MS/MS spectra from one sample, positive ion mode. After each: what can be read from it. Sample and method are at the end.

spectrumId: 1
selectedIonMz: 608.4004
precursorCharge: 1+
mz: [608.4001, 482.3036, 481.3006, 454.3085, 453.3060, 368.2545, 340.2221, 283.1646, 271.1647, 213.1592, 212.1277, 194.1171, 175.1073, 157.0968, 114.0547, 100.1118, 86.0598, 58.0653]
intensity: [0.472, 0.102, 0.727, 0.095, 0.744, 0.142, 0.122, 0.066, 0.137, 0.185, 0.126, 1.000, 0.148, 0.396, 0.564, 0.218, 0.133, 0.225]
label: ["C31H54N5O7+ precursor", null, "C24H41N4O6+", null, "C23H41N4O5+", "C19H34N3O4+", "C17H30N3O4+", "C14H23N2O4+", "C13H23N2O4+", "C11H21N2O2+", "C11H18NO3+", "C11H16NO2+", "C7H15N2O3+", "C7H13N2O2+", "C5H8NO2+", "C6H14N+", "C4H8NO+", "C3H8N+"]
ID: C31H54N5O7+; most likely C31H53N5O7 as [M+H]+. No structure assigned. Class: Peptidomimetics. tR 6.2 min.
Possible structures for C31H53N5O7 [M+H]+ (probability): CCC(C)C1NC(=O)C2CCCN2C(=O)C(C(C)CC)OC(=O)CCNC(=O)C(C)N(C)C(=O)C(C(C)CC)N(C)C1=O: 0.07 | CCC(C)C1N=C(O)C2CCCN2C(=O)C(CC(C)C)OC(=O)CCN=C(O)C(C)N(C)C(=O)C(C(C)CC)N(C)C1=O: 0.06 | none of these: 0.87

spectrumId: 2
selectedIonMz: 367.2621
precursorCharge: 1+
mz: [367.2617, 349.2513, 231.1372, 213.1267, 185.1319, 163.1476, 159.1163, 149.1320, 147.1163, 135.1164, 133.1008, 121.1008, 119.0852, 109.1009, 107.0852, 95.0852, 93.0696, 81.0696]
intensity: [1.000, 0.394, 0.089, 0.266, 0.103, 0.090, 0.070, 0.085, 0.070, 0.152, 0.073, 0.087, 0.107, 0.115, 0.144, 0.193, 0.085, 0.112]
label: ["C25H35O2+ precursor", "C25H33O+ (loss of H2O)", "C15H19O2+", "C15H17O+", "C14H17+", "C12H19+", "C12H15+", "C11H17+", "C11H15+", "C10H15+", "C10H13+", "C9H13+", "C9H11+", "C8H13+", "C8H11+", "C7H11+", "C7H9+", "C6H9+"]
ID: Ion formula C25H35O2+; adduct and structure open. Class: Prenol lipids. tR 6.2 min.

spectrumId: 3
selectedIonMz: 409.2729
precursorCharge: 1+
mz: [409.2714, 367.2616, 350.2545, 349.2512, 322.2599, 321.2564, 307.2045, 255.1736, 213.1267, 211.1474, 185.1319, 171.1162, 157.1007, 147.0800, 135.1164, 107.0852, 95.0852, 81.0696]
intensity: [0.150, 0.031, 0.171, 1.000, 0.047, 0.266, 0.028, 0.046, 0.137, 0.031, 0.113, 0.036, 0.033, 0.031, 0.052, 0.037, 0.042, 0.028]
label: ["C27H37O3+ precursor", null, null, "C25H33O+ (loss of C2H4O2)", null, "C24H33+ (loss of C3H4O3)", null, "C18H23O+", "C15H17O+", null, "C14H17+", null, null, null, "C10H15+", null, "C7H11+", null]
ID: Ion formula C27H37O3+; adduct and structure open. tR 6.2 min.

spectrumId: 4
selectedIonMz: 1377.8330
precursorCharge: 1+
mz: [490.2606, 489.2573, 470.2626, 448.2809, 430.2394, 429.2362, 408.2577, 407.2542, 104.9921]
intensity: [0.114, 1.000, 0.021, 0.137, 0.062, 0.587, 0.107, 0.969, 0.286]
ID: Unassigned. tR 6.3 min.

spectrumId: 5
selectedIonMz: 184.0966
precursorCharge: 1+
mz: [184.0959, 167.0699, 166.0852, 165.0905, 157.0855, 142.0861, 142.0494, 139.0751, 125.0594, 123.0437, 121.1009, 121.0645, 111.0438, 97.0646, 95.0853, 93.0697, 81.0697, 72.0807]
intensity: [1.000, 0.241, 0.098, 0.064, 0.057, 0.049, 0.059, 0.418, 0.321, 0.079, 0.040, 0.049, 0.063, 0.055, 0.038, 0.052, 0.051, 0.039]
label: ["C9H14NO3+ precursor", "C9H11O3+ (loss of NH3)", "C9H12NO2+ (loss of H2O)", null, "C8H13O3+ (loss of HCN)", "C7H12NO2+ (loss of C2H2O)", "C6H8NO3+ (loss of C3H6)", "C8H11O2+ (loss of CH3NO)", "C7H9O2+ (loss of C2H5NO)", "C7H7O2+ (loss of C2H7NO)", null, "C8H9O+ (loss of CH5NO2)", "C6H7O2+ (loss of C3H7NO)", "C6H9O+ (loss of C3H5NO2)", "C7H11+ (loss of C2H3NO3)", "C7H9+ (loss of C2H5NO3)", "C6H9+", "C4H10N+"]
ID: Ion formula C9H14NO3+; adduct and structure open. tR 6.3 min.

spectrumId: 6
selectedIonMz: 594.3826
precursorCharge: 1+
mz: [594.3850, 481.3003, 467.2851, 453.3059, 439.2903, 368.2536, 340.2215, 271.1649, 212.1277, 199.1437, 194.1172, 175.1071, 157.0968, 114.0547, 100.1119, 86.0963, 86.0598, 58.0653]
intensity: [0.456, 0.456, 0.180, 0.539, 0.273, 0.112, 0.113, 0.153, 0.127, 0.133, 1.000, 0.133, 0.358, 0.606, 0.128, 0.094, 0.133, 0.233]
label: ["C30H52N5O7+ precursor", "C24H41N4O6+", "C23H39N4O6+", "C23H41N4O5+", "C22H39N4O5+", "C19H34N3O4+", "C17H30N3O4+", "C13H23N2O4+", "C11H18NO3+", "C10H19N2O2+", "C11H16NO2+", "C7H15N2O3+", "C7H13N2O2+", "C5H8NO2+", "C6H14N+", "C5H12N+", "C4H8NO+", "C3H8N+"]
ID: C30H52N5O7+; most likely C30H51N5O7 as [M+H]+. No structure assigned. Class: Peptidomimetics. tR 6.3 min.
Possible structures for C30H51N5O7 [M+H]+ (probability): Destruxin B, CCC(C)C1N=C(O)C2CCCN2C(=O)C(CC(C)C)OC(=O)CCN=C(O)C(C)N(C)C(=O)C(C(C)C)N(C)C1=O: 0.10 | Bursaphelocide-B, CCC(C)C1N=C(O)C2CCCN2C(=O)C(C(C)CC)OC(=O)CCN=C(O)C(C)N(C)C(=O)C(C(C)C)N(C)C1=O: 0.05 | none of these: 0.85

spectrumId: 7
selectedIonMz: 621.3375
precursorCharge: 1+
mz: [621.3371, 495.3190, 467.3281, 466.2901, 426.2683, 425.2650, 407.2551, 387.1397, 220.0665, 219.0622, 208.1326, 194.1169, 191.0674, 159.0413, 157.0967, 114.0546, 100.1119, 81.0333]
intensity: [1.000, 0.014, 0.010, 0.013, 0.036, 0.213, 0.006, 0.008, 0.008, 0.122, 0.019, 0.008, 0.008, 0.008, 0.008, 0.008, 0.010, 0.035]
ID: Not annotated. tR 6.3 min.

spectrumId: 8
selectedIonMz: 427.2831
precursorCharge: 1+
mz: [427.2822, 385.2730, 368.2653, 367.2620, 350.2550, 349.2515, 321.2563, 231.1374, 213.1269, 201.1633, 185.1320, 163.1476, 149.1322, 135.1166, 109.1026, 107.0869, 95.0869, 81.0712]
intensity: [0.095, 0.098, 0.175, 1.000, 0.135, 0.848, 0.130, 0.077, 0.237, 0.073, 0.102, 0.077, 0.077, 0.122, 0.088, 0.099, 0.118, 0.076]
label: ["C27H39O4+ precursor", null, null, "C25H35O2+ (loss of C2H4O2)", null, "C25H33O+ (loss of C2H6O3)", "C24H33+", null, null, null, "C14H17+", "C12H19+", "C11H17+", "C10H15+", null, null, null, null]
ID: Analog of 1-Naphthalenepentanoic acid, decahydro-5-(methoxycarbonyl)-beta,5,8a-trimethyl-2-methylene- (C=C1CCC2C(C)(C(=O)OC)CCCC2(C)C1CCC(C)CC(=O)O); mass difference +76.0313, +C6H4. (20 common, 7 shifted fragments) Likely C27H38O4, observed as [M+H]+. The link is tentative. tR 6.4 min.

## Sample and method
Organism: Alternaria
Acquired on: Q Exactive
Preparation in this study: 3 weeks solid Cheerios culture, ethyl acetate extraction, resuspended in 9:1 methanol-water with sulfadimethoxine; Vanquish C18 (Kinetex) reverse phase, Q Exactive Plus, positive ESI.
Material: fungal culture extract
Method: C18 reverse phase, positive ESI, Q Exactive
Extract: ethyl acetate
Time: 3 weeks
Dataset: Chemical and Genetic Fungal Diversity
Keywords: LCMS, ALTERNARIA
Repository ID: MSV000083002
